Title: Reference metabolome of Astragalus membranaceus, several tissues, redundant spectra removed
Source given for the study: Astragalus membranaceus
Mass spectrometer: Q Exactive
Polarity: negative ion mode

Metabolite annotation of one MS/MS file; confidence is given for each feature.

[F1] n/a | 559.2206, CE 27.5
559.2189 (100, C30H31N4O7- (precursor)), 203.0828 (71, C11H11N2O2-), 74.0247 (17, C2H4NO2-), 219.0776 (15, C11H11N2O3-), 116.0507 (15, C8H6N-), 132.0455 (15, C8H6NO-), 157.0771 (9, C10H9N2-), 175.0841 (9, C5H11N4O3-), 159.0928 (8, C10H11N2-), 166.0873 (8, C9H12NO2-), 118.0510 (7, C4H8NO3-), 185.1185 (6, C10H17O3-), 541.2057 (6), 86.0247 (5, C3H4NO2-), 109.0655 (5, C7H9O-), 142.0660 (4, C10H8N-), 339.1342 (4), 122.0973 (4, C8H12N-), 144.0454 (4, C9H6NO-), 74.0358 (3), 59.0138 (3, C2H3O2-), 72.0090 (3, C2H2NO2-), 158.0606 (3), 210.0777 (3), 131.0374 (2), 134.0973 (2), 499.2906 (2), 100.0040 (1), 152.0711 (1)
Ion C30H31N4O7-, likely [M-H]- of C30H32N4O7; structure open.

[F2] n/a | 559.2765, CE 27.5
559.2767 (100, C27H43O12- (precursor)), 291.1971 (20, C18H27O3-), 113.0246 (19, C5H5O3-), 85.0295 (14, C4H5O2-), 59.0138 (13, C2H3O2-), 75.0087 (12, C2H3O3-), 71.0138 (12, C3H3O2-), 249.0620 (10, C9H13O8-), 209.1184 (10, C12H17O3-), 541.2654 (8, C27H41O11- (H2O lost)), 99.0089 (7, C4H3O3-), 263.1658 (7, C16H23O3-), 87.0086 (5, C3H3O3-), 89.0244 (5, C3H5O3-), 72.9930 (5, C2HO3-), 95.0138 (5, C5H3O2-), 83.0139 (4, C4H3O2-), 247.2069 (2, C17H27O-), 165.1285 (2, C11H17O-), 103.0041 (1, C3H3O4-), 309.2072 (1, C18H29O4-), 115.0033 (1, C4H3O4-), 68.9978 (1, C3HO2-), 97.0661 (1, C6H9O-), 117.0191 (1, C4H5O4-), 163.1137 (1, C11H15O-), 432.2521 (1), 125.0971 (1, C8H13O-), 175.0239 (1), 71.0502 (1, C4H7O-), 273.1855 (1), 57.0345 (1, C3H5O-), 69.0347 (1, C4H5O-), 544.3213 (1), 73.0294 (1, C3H5O2-), 181.1240 (1, C11H17O2-)
Ion C27H43O12-, likely [M-H]- of C27H44O12; structure open.

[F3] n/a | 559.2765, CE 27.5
559.2767 (100, C27H43O12- (precursor)), 113.0244 (17, C5H5O3-), 85.0294 (13, C4H5O2-), 75.0086 (11, C2H3O3-), 209.1181 (10, C12H17O3-), 291.1969 (10, C18H27O3-), 71.0138 (9, C3H3O2-), 59.0139 (9, C2H3O2-), 99.0088 (8, C4H3O3-), 89.0245 (6, C3H5O3-), 267.0718 (4, C9H15O9-), 95.0137 (4, C5H3O2-), 72.9930 (4, C2HO3-), 165.1284 (4, C11H17O-), 247.2069 (3, C17H27O-), 87.0088 (3, C3H3O3-), 181.1236 (3, C11H17O2-), 249.0625 (3, C9H13O8-), 309.2090 (3), 117.0191 (2, C4H5O4-), 83.0138 (1, C4H3O2-), 73.0295 (1, C3H5O2-), 115.0034 (1, C4H3O4-), 125.0971 (1, C8H13O-), 57.0344 (1, C3H5O-), 167.1074 (1, C10H15O2-), 175.0253 (1, C6H7O6-), 103.0038 (1, C3H3O4-), 171.1022 (1, C9H15O3-), 111.0088 (1, C5H3O3-), 129.0196 (1, C5H5O4-), 186.1130 (1), 244.2146 (1), 308.1892 (1), 441.1768 (1, C21H29O10- (C6H14O2 lost)), 514.8916 (1)
Composition C27H43O12-; not identified further.

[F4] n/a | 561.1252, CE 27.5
323.0565 (100, C18H11O6-), 299.0563 (89, C16H11O6-), 298.0486 (76, C16H10O6-•), 283.0258 (30), 284.0328 (25, C15H8O6-•), 485.1090 (23, C24H21O11- (C2H4O3 lost)), 461.1065 (16), 308.0334 (13), 59.0138 (10, C2H3O2-), 99.0453 (7, C5H7O2-), 255.0297 (4), 57.0345 (3), 71.0138 (2), 256.0390 (2), 529.0963 (2), 227.0341 (2), 125.0240 (2)
Ion C26H25O14-, likely [M-H]- of C26H26O14; structure open.

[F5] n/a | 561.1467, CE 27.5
152.0116 (100, C7H4O4-•), 561.1470 (70, C23H29O16- (precursor)), 417.1042 (39, C17H21O12- (C6H8O4 lost)), 108.0216 (14, C6H4O2-•), 109.0295 (14, C6H5O2-), 399.0938 (13, C17H19O11- (C6H10O5 lost)), 459.1161 (9, C19H23O13- (C4H6O3 lost)), 241.0717 (6, C11H13O6-), 163.0398 (5, C9H7O3-), 57.0345 (4, C3H5O-), 153.0194 (4), 59.0138 (3), 99.0451 (2), 151.0402 (2), 499.1490 (2)
Ion C23H29O16-, likely [M-H]- of C23H30O16; structure open.
Possible structures for C23H30O16 [M-H]- (probability): CC(O)(CC(=O)O)CC(=O)OCC1(O)COC(OC2C(Oc3ccc(O)c(C(=O)O)c3)OCC(O)C2O)C1O (in silico) (0.11); something else (0.89)
